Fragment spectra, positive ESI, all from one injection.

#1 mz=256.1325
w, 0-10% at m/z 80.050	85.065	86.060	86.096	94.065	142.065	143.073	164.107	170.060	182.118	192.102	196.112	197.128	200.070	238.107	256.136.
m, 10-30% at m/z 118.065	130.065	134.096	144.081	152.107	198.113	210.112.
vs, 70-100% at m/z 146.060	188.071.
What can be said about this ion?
The ion is C16H18NO2+. (p = 0.99). Eluted at 8.9 min.

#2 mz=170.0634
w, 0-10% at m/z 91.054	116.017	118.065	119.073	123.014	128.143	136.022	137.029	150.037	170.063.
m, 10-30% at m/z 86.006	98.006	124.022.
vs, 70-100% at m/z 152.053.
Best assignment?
The ion is C8H12NOS+. (p = 1.00). Eluted at 9.4 min.

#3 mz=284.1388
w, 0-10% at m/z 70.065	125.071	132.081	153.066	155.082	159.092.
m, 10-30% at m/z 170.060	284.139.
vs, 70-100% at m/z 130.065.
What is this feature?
[M+H]+ of cyclo(L-Trp-L-Pro) (C16H17N3O2); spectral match. O=C1NC(Cc2c[nH]c3ccccc23)C(=O)N2CCCC12. Eluted at 9.0 min.

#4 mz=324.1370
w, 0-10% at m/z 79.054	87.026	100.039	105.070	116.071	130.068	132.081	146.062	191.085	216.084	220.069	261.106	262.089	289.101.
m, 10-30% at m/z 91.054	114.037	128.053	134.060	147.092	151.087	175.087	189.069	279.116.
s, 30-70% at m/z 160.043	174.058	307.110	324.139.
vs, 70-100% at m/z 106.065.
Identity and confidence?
The ion is C15H22N3O3S+. (p = 1.00). Eluted at 9.3 min.

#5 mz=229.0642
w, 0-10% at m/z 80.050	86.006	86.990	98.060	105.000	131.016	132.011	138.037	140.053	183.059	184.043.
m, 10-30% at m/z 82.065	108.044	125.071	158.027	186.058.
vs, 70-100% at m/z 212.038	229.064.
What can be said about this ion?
The ion is C9H13N2O3S+. Class: Carboxylic acids and derivatives. (p = 0.99). Eluted at 9.2 min.

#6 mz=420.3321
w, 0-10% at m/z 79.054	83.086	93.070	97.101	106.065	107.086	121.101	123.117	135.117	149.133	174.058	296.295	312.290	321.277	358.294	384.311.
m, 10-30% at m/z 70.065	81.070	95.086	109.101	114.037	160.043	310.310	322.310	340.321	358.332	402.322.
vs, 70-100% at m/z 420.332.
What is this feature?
Best ion formula, uncertain: C22H46NO6+. (p = 0.81). Eluted at 9.1 min.

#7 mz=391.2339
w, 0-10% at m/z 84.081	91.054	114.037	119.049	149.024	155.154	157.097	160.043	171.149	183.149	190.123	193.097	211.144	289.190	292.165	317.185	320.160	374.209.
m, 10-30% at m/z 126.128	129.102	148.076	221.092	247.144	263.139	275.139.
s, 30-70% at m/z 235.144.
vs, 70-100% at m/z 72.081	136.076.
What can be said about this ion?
The ion is C20H31N4O4+. Class: Carboxylic acids and derivatives. (p = 0.97). Eluted at 9.5 min.

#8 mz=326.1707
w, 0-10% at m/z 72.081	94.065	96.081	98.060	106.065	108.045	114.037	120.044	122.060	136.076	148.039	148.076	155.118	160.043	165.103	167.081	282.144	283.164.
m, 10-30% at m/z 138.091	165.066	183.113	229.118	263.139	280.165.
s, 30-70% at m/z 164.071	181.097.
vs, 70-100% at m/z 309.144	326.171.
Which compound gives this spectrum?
C15H24N3O5+; most likely C15H23N3O5 as [M+H]+. No structure assigned. (p = 0.71). Eluted at 9.1 min.

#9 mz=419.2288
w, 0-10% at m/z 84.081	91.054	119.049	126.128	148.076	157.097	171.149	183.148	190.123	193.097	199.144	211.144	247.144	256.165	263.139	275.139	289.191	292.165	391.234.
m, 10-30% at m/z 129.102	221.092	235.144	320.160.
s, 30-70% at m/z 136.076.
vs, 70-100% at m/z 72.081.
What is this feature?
C21H31N4O5+; most likely C21H30N4O5 as [M+H]+. No structure assigned. (p = 0.97). Eluted at 9.5 min.
Structure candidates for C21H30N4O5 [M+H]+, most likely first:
CC(C)C1NC(=O)CNC(=O)C(Cc2ccc(O)cc2)NC(=O)C(C(C)C)NC1=O (in silico) (0.17)
CC(C)C1NC(=O)C(Cc2ccc(O)cc2)NC(=O)CNC(=O)C(C(C)C)NC1=O (in silico) (0.07)
not listed (0.76)

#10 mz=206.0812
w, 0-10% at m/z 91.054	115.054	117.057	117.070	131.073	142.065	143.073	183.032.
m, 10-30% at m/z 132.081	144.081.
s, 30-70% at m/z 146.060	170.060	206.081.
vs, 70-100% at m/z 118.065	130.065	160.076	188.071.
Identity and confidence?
Putatively Indolelactic acid (C11H11NO3, [M+H]+): OC(Cc1c[nH]c2ccccc12)C(=O)O. Eluted at 9.4 min.

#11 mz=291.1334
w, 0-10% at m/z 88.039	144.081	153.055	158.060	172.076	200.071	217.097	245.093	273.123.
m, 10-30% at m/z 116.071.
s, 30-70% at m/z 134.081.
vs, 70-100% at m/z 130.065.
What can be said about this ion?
C15H19N2O4+; most likely C15H18N2O4 as [M+H]+. No structure assigned. (p = 0.99). Eluted at 9.2 min.
Structure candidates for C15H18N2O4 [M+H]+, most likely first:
CCOC(=O)C(CO)NC(=O)Cc1c[nH]c2ccccc12 (in silico) (0.23)
not listed (0.77)

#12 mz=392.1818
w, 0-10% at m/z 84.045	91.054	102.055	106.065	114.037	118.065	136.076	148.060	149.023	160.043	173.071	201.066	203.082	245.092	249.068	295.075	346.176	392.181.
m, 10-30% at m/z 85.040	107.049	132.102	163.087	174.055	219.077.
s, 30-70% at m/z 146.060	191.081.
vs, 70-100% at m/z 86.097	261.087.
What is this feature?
C19H26N3O6+; most likely C19H25N3O6 as [M+H]+. No structure assigned. Class: Carboxylic acids and derivatives. (p = 0.95). Eluted at 9.0 min.

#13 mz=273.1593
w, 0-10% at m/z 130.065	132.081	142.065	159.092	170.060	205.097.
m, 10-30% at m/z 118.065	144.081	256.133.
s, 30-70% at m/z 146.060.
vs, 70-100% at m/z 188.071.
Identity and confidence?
C16H21N2O2+; most likely C16H20N2O2 as [M+H]+. No structure assigned. (p = 0.96). Eluted at 8.9 min.

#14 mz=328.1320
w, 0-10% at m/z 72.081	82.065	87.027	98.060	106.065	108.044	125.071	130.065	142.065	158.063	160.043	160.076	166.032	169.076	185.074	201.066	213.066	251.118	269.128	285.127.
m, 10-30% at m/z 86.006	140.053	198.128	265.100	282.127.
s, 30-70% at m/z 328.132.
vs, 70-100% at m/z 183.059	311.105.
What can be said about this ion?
Best ion formula, uncertain: C14H22N3O4S+. (p = 0.70). Eluted at 9.5 min.

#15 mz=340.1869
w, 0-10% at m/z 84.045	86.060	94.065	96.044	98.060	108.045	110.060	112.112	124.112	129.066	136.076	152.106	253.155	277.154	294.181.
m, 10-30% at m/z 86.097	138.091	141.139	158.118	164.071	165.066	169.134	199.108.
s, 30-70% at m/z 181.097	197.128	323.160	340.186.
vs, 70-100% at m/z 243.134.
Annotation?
Best ion formula, uncertain: C16H26N3O5+. (p = 0.82). Eluted at 9.4 min.

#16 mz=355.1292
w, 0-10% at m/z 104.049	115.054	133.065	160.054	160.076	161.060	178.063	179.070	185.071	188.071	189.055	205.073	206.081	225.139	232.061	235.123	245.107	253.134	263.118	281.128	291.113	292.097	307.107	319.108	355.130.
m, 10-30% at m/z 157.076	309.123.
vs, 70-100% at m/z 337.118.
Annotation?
C19H19N2O5+; most likely C19H18N2O5 as [M+H]+. No structure assigned. (p = 0.95). Eluted at 9.2 min.

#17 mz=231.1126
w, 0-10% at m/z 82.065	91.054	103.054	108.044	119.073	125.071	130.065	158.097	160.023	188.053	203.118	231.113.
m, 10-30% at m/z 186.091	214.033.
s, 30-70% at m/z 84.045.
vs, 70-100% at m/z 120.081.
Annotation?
The ion is C13H15N2O2+. (p = 1.00). Eluted at 9.3 min.

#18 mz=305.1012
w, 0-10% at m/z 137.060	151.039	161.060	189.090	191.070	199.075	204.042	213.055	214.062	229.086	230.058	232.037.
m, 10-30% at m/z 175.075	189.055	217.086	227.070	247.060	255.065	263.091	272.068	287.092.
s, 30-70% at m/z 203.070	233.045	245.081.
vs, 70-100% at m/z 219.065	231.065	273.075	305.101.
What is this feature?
Best ion formula, uncertain: C16H17O6+. (p = 0.86). Eluted at 9.2 min.

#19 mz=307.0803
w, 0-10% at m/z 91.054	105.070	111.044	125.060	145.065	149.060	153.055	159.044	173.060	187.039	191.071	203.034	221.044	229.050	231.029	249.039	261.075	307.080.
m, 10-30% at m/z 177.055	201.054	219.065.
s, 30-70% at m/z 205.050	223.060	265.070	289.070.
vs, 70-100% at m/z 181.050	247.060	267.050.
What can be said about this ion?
Best ion formula, uncertain: C15H15O7+. (p = 0.69). Eluted at 9.1 min.
Structure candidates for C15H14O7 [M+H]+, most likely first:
COC1CC(c2c(O)cc3cc(C)oc(=O)c3c2O)OC1=O (0.33)
not listed (0.67)

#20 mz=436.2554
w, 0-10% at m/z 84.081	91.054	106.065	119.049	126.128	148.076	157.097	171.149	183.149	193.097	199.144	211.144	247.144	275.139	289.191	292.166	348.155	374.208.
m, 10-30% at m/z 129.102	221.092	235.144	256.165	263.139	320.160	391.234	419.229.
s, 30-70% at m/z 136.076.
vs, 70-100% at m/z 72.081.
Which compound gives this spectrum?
C21H34N5O5+; most likely C21H30N4O5 as [M+NH4]+. No structure assigned. (p = 0.91). Eluted at 9.5 min.
Structure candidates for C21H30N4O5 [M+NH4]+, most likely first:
CC(C)C1NC(=O)CNC(=O)C(Cc2ccc(O)cc2)NC(=O)C(C(C)C)NC1=O (in silico) (0.17)
CC(C)C1NC(=O)C(Cc2ccc(O)cc2)NC(=O)CNC(=O)C(C(C)C)NC1=O (in silico) (0.04)
not listed (0.79)

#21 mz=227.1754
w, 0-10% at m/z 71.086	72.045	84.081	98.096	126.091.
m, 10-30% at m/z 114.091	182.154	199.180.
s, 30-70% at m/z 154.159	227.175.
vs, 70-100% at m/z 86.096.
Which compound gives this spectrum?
The ion is C12H23N2O2+. (p = 1.00). Eluted at 9.4 min.

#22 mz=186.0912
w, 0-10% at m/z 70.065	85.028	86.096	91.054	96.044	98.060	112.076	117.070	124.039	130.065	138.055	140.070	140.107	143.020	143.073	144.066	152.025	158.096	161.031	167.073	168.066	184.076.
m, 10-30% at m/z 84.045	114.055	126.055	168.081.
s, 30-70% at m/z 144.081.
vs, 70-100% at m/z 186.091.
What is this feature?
C12H12NO+; most likely C12H11NO as [M+H]+. No structure assigned. (p = 0.98). Eluted at 9.3 min.
Structure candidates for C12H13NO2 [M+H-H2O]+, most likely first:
Indole-3-butyric acid, O=C(O)CCCc1c[nH]c2ccccc12 (0.10)
not listed (0.90)

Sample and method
Organism or sample type: Ampelomyces
MS platform: Q Exactive
This injection: method: Scherzo column, positive ESI, Q Exactive; material: fungal Filtrate; time: 1 month; extract: methanol-water (1:1)
Dataset: Tomato Endophyte Positive Mode
Repository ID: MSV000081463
